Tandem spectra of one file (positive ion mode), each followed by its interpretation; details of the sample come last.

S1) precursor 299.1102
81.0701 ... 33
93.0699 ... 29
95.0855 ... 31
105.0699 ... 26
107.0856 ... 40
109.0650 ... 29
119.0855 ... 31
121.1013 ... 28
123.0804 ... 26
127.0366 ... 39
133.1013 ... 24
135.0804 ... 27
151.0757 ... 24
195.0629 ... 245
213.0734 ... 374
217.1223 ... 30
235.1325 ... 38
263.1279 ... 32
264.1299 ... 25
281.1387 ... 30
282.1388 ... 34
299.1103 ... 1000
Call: Ion C12H20NaO7+, likely [M+Na]+ of C12H20O7; structure open. tR 5.1 min.
Annotated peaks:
  299.1103 = C12H20NaO7+ (precursor)
  213.0734 = C8H14NaO5+ loss of C4H6O2
  195.0629 = C8H12NaO4+
  151.0757 = C9H11O2+
  135.0804 = C9H11O+
  133.1013 = C10H13+
  127.0366 = C4H8NaO3+
  123.0804 = C8H11O+
  121.1013 = C9H13+
  119.0855 = C9H11+
  109.0650 = C7H9O+
  107.0856 = C8H11+
  105.0699 = C8H9+
  95.0855 = C7H11+
  93.0699 = C7H9+
  81.0701 = C6H9+
Possible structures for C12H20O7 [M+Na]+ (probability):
  3R-[3R-(3R-Hydroxybutyryloxy)-butyryloxy)buteric acid, CC(O)CC(=O)OC(C)CC(=O)OC(C)CC(=O)O: 0.49
  other: 0.51

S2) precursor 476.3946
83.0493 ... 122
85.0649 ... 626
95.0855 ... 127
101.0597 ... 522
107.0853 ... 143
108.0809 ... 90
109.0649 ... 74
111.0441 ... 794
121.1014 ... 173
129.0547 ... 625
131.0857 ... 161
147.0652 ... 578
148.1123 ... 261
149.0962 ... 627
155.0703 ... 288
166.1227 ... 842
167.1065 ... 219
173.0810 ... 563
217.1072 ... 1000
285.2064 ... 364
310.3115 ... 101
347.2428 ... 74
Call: The ion is C26H54NO6+. tR 11.9 min.
Annotated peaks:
  347.2428 = C18H35O6+
  310.3115 = C20H40NO+
  217.1072 = C10H17O5+
  173.0810 = C8H13O4+
  167.1065 = C10H15O2+
  166.1227 = C10H16NO+
  155.0703 = C8H11O3+
  149.0962 = C10H13O+
  147.0652 = C6H11O4+
  131.0857 = C10H11+
  129.0547 = C6H9O3+
  121.1014 = C9H13+
  111.0441 = C6H7O2+
  109.0649 = C7H9O+
  107.0853 = C8H11+
  101.0597 = C5H9O2+
  95.0855 = C7H11+
  85.0649 = C5H9O+
  83.0493 = C5H7O+

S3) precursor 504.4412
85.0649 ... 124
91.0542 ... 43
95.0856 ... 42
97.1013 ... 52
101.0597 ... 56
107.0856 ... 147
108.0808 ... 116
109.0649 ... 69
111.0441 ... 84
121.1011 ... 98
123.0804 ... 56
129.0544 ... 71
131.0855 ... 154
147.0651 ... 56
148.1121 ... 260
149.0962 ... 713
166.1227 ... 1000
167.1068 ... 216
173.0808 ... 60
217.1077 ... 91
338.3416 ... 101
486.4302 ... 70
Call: The ion is C32H58NO3+. tR 12.5 min.
Annotated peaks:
  486.4302 = C32H56NO2+ loss of H2O
  338.3416 = C22H44NO+
  167.1068 = C10H15O2+
  166.1227 = C10H16NO+
  149.0962 = C10H13O+
  148.1121 = C10H14N+
  131.0855 = C10H11+
  129.0544 = C6H9O3+
  123.0804 = C8H11O+
  121.1011 = C9H13+
  111.0441 = C6H7O2+
  109.0649 = C7H9O+
  108.0808 = C7H10N+
  107.0856 = C8H11+
  101.0597 = C5H9O2+
  97.1013 = C7H13+
  95.0856 = C7H11+
  91.0542 = C7H7+
  85.0649 = C5H9O+

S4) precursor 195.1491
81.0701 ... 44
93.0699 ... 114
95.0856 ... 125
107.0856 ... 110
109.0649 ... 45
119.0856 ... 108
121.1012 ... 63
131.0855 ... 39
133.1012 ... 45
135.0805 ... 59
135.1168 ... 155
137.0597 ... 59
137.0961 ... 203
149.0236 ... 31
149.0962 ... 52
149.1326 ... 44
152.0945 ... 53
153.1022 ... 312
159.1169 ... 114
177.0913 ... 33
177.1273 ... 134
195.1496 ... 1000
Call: The ion is C11H19N2O+. tR 6.5 min.
Annotated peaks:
  195.1496 = C11H19N2O+ (precursor)
  153.1022 = C8H13N2O+ loss of C3H6
  152.0945 = C8H12N2O+•
  149.0962 = C10H13O+ loss of CH6N2
  137.0961 = C9H13O+ loss of C2H6N2
  135.1168 = C10H15+ loss of CH4N2O
  135.0805 = C9H11O+ loss of C2H8N2
  133.1012 = C10H13+ loss of CH6N2O
  131.0855 = C10H11+ loss of CH8N2O
  121.1012 = C9H13+ loss of C2H6N2O
  119.0856 = C9H11+ loss of C2H8N2O
  109.0649 = C7H9O+ loss of C4H10N2
  107.0856 = C8H11+ loss of C3H8N2O
  95.0856 = C7H11+
  93.0699 = C7H9+
  81.0701 = C6H9+

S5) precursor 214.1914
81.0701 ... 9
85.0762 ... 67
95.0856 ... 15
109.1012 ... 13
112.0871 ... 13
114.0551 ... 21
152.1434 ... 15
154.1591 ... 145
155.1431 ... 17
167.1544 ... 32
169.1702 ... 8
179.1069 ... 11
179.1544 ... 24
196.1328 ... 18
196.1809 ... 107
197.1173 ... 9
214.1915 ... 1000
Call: Ion C11H24N3O+, likely [M+H]+ of C11H23N3O; structure open. tR 5.2 min.
Annotated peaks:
  214.1915 = C11H24N3O+ (precursor)
  196.1809 = C11H22N3+ loss of H2O
  179.1544 = C11H19N2+ loss of H2O + NH3
  169.1702 = C10H21N2+ loss of CH3NO
  167.1544 = C10H19N2+ loss of CH5NO
  155.1431 = C10H19O+ loss of CH5N3
  154.1591 = C10H20N+ loss of CH4N2O
  152.1434 = C10H18N+ loss of CH6N2O
  112.0871 = C5H10N3+
  109.1012 = C8H13+
  95.0856 = C7H11+
  85.0762 = C4H9N2+
  81.0701 = C6H9+

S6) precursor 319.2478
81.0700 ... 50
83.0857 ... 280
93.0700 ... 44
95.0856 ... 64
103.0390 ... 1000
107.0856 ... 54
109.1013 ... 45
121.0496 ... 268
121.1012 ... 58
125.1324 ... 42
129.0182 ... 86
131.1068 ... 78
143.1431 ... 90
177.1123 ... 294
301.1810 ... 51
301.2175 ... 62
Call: Ion C17H35O5+, likely [M+H]+ of C17H34O5; structure open. tR 9.9 min.
Annotated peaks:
  143.1431 = C9H19O+
  131.1068 = C7H15O2+
  125.1324 = C9H17+
  121.1012 = C9H13+
  121.0496 = C4H9O4+
  109.1013 = C8H13+
  107.0856 = C8H11+
  103.0390 = C4H7O3+
  95.0856 = C7H11+
  93.0700 = C7H9+
  83.0857 = C6H11+
  81.0700 = C6H9+

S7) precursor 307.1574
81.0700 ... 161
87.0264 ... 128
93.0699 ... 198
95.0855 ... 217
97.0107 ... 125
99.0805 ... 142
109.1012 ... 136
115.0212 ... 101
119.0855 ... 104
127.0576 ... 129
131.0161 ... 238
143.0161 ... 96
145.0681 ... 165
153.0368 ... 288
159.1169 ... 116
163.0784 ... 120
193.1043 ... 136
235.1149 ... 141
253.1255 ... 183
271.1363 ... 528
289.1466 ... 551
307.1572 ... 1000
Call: Formula only (level 4): ion C14H27O5S+; adduct uncertain. tR 5.2 min.
Annotated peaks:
  307.1572 = C14H27O5S+ (precursor)
  289.1466 = C14H25O4S+ loss of H2O
  271.1363 = C14H23O3S+ loss of 2 H2O
  253.1255 = C14H21O2S+ loss of 3 H2O
  235.1149 = C14H19OS+ loss of H8O4
  193.1043 = C12H17S+
  163.0784 = C7H15O2S+
  159.1169 = C12H15+
  153.0368 = C8H9OS+
  145.0681 = C7H13OS+
  143.0161 = C6H7O2S+
  131.0161 = C5H7O2S+
  127.0576 = C7H11S+
  119.0855 = C9H11+
  115.0212 = C5H7OS+
  109.1012 = C8H13+
  99.0805 = C6H11O+
  97.0107 = C5H5S+
  95.0855 = C7H11+
  93.0699 = C7H9+
  87.0264 = C4H7S+
  81.0700 = C6H9+

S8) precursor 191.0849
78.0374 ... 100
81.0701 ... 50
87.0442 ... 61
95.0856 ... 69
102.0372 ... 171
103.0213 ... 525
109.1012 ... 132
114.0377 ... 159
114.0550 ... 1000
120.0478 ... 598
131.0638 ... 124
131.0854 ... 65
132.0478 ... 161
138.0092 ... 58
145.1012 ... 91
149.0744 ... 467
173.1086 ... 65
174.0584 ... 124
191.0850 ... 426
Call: The ion is C7H15N2O2S+. Class: Carboxylic acids and derivatives. tR 3.8 min.
Annotated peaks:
  191.0850 = C7H15N2O2S+ (precursor)
  174.0584 = C7H12NO2S+ loss of NH3
  149.0744 = C5H13N2OS+ loss of C2H2O
  132.0478 = C5H10NOS+ loss of C2H5NO
  131.0638 = C5H11N2S+ loss of C2H4O2
  120.0478 = C4H10NOS+ loss of C3H5NO
  114.0550 = C5H8NO2+ loss of C2H7NS
  114.0377 = C5H8NS+ loss of C2H7NO2
  103.0213 = C4H7OS+ loss of C3H8N2O
  102.0372 = C4H8NS+ loss of C3H7NO2
  95.0856 = C7H11+ loss of H4N2O2S
  87.0442 = C4H7O2+
  81.0701 = C6H9+
  78.0374 = C2H8NS+

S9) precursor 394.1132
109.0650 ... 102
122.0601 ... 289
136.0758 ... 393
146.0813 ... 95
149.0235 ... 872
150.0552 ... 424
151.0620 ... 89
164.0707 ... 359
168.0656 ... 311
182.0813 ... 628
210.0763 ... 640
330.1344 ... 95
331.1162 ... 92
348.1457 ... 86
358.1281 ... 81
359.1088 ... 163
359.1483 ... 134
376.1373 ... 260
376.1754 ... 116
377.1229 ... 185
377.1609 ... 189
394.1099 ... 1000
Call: Unassigned. tR 4.0 min.

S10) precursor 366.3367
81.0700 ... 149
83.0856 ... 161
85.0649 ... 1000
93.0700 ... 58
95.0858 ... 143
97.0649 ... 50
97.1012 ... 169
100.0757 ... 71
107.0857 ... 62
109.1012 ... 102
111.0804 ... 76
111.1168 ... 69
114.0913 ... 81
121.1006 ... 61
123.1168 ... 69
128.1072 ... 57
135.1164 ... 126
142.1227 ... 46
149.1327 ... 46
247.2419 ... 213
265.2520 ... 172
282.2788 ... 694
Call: Ion C23H44NO2+, likely [M+H]+ of C23H43NO2; structure open. tR 11.6 min.
Annotated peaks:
  282.2788 = C18H36NO+ loss of C5H8O
  265.2520 = C18H33O+
  247.2419 = C18H31+
  149.1327 = C11H17+
  142.1227 = C8H16NO+
  135.1164 = C10H15+
  128.1072 = C7H14NO+
  123.1168 = C9H15+
  121.1006 = C9H13+
  114.0913 = C6H12NO+
  111.1168 = C8H15+
  111.0804 = C7H11O+
  109.1012 = C8H13+
  107.0857 = C8H11+
  100.0757 = C5H10NO+
  97.1012 = C7H13+
  97.0649 = C6H9O+
  95.0858 = C7H11+
  93.0700 = C7H9+
  85.0649 = C5H9O+
  83.0856 = C6H11+
  81.0700 = C6H9+

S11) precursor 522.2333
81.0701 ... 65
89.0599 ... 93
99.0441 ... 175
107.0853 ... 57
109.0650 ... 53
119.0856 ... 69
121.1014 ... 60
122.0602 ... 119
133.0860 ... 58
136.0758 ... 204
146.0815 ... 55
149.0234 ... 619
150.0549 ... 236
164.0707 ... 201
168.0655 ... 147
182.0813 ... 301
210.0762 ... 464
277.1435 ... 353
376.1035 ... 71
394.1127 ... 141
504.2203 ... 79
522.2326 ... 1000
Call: Best ion formula, uncertain: C26H36NO10+. tR 7.6 min.
Annotated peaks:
  522.2326 = C26H36NO10+ (precursor)
  394.1127 = C18H20NO9+
  376.1035 = C18H18NO8+
  277.1435 = C16H21O4+
  210.0762 = C10H12NO4+
  182.0813 = C9H12NO3+
  168.0655 = C8H10NO3+
  164.0707 = C9H10NO2+
  150.0549 = C8H8NO2+
  149.0234 = C8H5O3+
  146.0815 = C6H12NO3+
  136.0758 = C8H10NO+
  133.0860 = C6H13O3+
  122.0602 = C7H8NO+
  121.1014 = C9H13+
  119.0856 = C9H11+
  109.0650 = C7H9O+
  107.0853 = C8H11+
  99.0441 = C5H7O2+
  89.0599 = C4H9O2+
  81.0701 = C6H9+

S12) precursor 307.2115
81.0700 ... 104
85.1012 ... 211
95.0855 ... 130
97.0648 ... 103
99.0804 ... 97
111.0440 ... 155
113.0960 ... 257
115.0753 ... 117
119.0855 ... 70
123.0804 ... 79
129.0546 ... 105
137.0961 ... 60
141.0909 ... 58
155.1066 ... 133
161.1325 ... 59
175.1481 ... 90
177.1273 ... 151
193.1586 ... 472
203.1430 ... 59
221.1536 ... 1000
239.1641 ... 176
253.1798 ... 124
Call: The ion is C15H31O6+. This ion alone may not settle the call. tR 6.2 min.
Annotated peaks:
  253.1798 = C15H25O3+ loss of 3 H2O
  239.1641 = C14H23O3+ loss of CH8O3
  221.1536 = C14H21O2+ loss of CH10O4
  203.1430 = C14H19O+
  193.1586 = C13H21O+
  177.1273 = C12H17O+
  175.1481 = C13H19+
  161.1325 = C12H17+
  155.1066 = C9H15O2+
  141.0909 = C8H13O2+
  137.0961 = C9H13O+
  129.0546 = C6H9O3+
  123.0804 = C8H11O+
  119.0855 = C9H11+
  115.0753 = C6H11O2+
  113.0960 = C7H13O+
  111.0440 = C6H7O2+
  99.0804 = C6H11O+
  97.0648 = C6H9O+
  95.0855 = C7H11+
  85.1012 = C6H13+
  81.0700 = C6H9+

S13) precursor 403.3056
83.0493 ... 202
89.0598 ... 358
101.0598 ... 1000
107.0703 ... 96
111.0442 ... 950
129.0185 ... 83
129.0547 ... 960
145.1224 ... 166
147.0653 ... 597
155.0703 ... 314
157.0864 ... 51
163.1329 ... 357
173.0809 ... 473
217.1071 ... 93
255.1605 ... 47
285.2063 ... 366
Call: Ion C22H43O6+, likely [M+H]+ of C22H42O6; structure open. tR 11.2 min.
Annotated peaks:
  285.2063 = C16H29O4+
  217.1071 = C10H17O5+
  173.0809 = C8H13O4+
  163.1329 = C8H19O3+
  157.0864 = C8H13O3+
  155.0703 = C8H11O3+
  147.0653 = C6H11O4+
  145.1224 = C8H17O2+
  129.0547 = C6H9O3+
  129.0185 = C5H5O4+
  111.0442 = C6H7O2+
  107.0703 = C4H11O3+
  101.0598 = C5H9O2+
  83.0493 = C5H7O+
Possible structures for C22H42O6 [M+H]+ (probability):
  CCCCCCCCOC(=O)CCCCC(=O)OCCOCCOCCCC (in silico): 0.09
  CCCCOCCOCCOC(=O)CCCCC(=O)OCC(CC)CCCC: 0.04
  other: 0.87

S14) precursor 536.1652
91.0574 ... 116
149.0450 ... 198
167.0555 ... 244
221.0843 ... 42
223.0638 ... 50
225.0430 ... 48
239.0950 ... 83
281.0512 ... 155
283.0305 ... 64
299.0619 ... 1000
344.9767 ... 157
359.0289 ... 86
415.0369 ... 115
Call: No annotation. tR 12.4 min.

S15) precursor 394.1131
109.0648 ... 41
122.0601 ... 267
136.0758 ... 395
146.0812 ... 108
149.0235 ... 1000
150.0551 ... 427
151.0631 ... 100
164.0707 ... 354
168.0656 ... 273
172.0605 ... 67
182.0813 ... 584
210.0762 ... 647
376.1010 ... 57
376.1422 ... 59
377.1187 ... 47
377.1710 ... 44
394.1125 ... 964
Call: Ion C18H20NO9+, likely [M+H]+ of C18H19NO9; structure open. tR 3.9 min.
Annotated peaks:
  394.1125 = C18H20NO9+ (precursor)
  210.0762 = C10H12NO4+
  182.0813 = C9H12NO3+
  172.0605 = C7H10NO4+
  168.0656 = C8H10NO3+
  164.0707 = C9H10NO2+
  151.0631 = C8H9NO2+•
  150.0551 = C8H8NO2+
  149.0235 = C8H5O3+
  146.0812 = C6H12NO3+
  136.0758 = C8H10NO+
  122.0601 = C7H8NO+
  109.0648 = C7H9O+

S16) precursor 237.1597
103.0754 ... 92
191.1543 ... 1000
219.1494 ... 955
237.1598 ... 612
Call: Ion C13H21N2O2+, likely [M+H]+ of C13H20N2O2; structure open. tR 3.9 min.
Annotated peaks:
  237.1598 = C13H21N2O2+ (precursor)
  219.1494 = C13H19N2O+ loss of H2O
  191.1543 = C12H19N2+ loss of CH2O2
  103.0754 = C5H11O2+

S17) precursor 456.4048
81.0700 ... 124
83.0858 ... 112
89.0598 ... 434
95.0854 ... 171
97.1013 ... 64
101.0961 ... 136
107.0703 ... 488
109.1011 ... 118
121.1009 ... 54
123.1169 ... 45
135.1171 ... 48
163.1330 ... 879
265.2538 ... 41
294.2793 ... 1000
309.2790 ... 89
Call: Best ion formula, uncertain: C27H54NO4+. tR 12.0 min.
Annotated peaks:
  309.2790 = C20H37O2+
  294.2793 = C19H36NO+
  163.1330 = C8H19O3+
  135.1171 = C10H15+
  123.1169 = C9H15+
  121.1009 = C9H13+
  109.1011 = C8H13+
  107.0703 = C4H11O3+
  101.0961 = C6H13O+
  97.1013 = C7H13+
  95.0854 = C7H11+
  83.0858 = C6H11+
  81.0700 = C6H9+

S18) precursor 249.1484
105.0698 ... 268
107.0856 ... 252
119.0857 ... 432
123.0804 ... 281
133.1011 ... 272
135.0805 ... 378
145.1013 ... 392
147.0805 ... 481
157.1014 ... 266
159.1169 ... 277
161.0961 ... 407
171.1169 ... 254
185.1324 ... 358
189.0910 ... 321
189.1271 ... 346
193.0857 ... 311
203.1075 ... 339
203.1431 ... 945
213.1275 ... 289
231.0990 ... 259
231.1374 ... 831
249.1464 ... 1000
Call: Tentative: Terrecyclic Acid (C15H20O3, [M+H]+), C=C1C(=O)CC2C3CCC(C(=O)O)C12CC3(C)C, or a close isomer. Alternative with the same formula: Damsin (C=C1C(=O)OC2C1CCC(C)C1CCC(=O)C12C). tR 5.4 min.
Annotated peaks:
  249.1464 = C15H21O3+ (precursor)
  231.1374 = C15H19O2+ loss of H2O
  213.1275 = C15H17O+ loss of 2 H2O
  203.1431 = C14H19O+ loss of CH2O2
  193.0857 = C11H13O3+ loss of C4H8
  189.1271 = C13H17O+ loss of C2H4O2
  185.1324 = C14H17+ loss of CH2O2 + H2O
  171.1169 = C13H15+ loss of C2H6O3
  161.0961 = C11H13O+ loss of C4H8O2
  159.1169 = C12H15+ loss of C3H6O3
  157.1014 = C12H13+ loss of C3H8O3
  147.0805 = C10H11O+
  145.1013 = C11H13+
  133.1011 = C10H13+
  123.0804 = C8H11O+
  119.0857 = C9H11+
  107.0856 = C8H11+
  105.0698 = C8H9+

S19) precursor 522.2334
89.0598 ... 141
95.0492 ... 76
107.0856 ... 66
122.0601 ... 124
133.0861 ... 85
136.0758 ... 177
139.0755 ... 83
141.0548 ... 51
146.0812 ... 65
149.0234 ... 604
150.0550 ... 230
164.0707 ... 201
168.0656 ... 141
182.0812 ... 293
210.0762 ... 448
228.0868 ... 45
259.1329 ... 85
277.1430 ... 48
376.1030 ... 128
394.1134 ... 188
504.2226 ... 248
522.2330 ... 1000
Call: Best ion formula, uncertain: C26H36NO10+. tR 7.2 min.
Annotated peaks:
  522.2330 = C26H36NO10+ (precursor)
  504.2226 = C26H34NO9+ loss of H2O
  394.1134 = C18H20NO9+
  376.1030 = C18H18NO8+
  277.1430 = C16H21O4+
  259.1329 = C16H19O3+
  228.0868 = C10H14NO5+
  210.0762 = C10H12NO4+
  182.0812 = C9H12NO3+
  168.0656 = C8H10NO3+
  164.0707 = C9H10NO2+
  150.0550 = C8H8NO2+
  149.0234 = C8H5O3+
  146.0812 = C6H12NO3+
  141.0548 = C7H9O3+
  139.0755 = C8H11O2+
  136.0758 = C8H10NO+
  133.0861 = C6H13O3+
  122.0601 = C7H8NO+
  107.0856 = C8H11+
  95.0492 = C6H7O+
  89.0598 = C4H9O2+

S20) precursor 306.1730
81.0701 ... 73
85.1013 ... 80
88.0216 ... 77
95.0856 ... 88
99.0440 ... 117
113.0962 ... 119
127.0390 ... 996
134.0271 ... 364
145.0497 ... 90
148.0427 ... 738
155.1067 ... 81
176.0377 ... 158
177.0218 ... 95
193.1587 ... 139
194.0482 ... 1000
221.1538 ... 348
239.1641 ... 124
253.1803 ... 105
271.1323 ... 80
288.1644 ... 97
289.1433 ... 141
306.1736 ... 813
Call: Best formula C14H27NO4S as [M+H]+; not identified further. tR 7.4 min.
Annotated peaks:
  306.1736 = C14H28NO4S+ (precursor)
  239.1641 = C14H23O3+ loss of H5NOS
  221.1538 = C14H21O2+ loss of H7NO2S
  194.0482 = C6H12NO4S+
  193.1587 = C13H21O+
  177.0218 = C6H9O4S+
  176.0377 = C6H10NO3S+
  155.1067 = C9H15O2+
  148.0427 = C5H10NO2S+
  145.0497 = C6H9O4+
  134.0271 = C4H8NO2S+
  127.0390 = C6H7O3+
  113.0962 = C7H13O+
  99.0440 = C5H7O2+
  95.0856 = C7H11+
  88.0216 = C3H6NS+
  85.1013 = C6H13+
  81.0701 = C6H9+

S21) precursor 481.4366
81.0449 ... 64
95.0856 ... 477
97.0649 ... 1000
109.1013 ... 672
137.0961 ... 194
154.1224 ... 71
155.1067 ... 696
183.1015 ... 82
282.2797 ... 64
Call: The ion is C29H57N2O3+. This ion alone may not settle the call. tR 11.6 min.
Annotated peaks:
  282.2797 = C18H36NO+
  183.1015 = C10H15O3+
  155.1067 = C9H15O2+
  154.1224 = C9H16NO+
  137.0961 = C9H13O+
  109.1013 = C8H13+
  97.0649 = C6H9O+
  95.0856 = C7H11+
  81.0449 = C4H5N2+

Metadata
Source given for the study: environmental samples
MS platform: Q Exactive
Study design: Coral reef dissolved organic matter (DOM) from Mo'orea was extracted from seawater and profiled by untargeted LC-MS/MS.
Material: seawater DOM (PPL extract)
Method: Q Exactive LC-MS/MS, PPL extract
Setting: coral reef, Mo'orea
Dataset: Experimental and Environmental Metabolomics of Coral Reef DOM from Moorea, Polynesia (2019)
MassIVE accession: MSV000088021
